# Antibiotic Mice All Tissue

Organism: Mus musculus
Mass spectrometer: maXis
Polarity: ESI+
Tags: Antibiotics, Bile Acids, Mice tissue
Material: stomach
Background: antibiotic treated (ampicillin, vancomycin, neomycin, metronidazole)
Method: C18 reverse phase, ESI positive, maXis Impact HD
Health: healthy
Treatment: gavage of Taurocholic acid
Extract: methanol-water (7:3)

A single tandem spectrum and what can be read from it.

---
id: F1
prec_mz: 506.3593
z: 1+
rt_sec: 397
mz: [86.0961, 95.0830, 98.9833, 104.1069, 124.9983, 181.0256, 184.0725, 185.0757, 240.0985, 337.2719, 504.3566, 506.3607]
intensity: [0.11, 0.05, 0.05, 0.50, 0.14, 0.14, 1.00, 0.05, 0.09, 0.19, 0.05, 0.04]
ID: Peaks explained: 337.2719 C21H37O3+, 184.0725 C5H15NO4P+, 104.1069 C5H14NO+. The ion is C26H53NO6P+. Likely class: Glycerophospholipids.
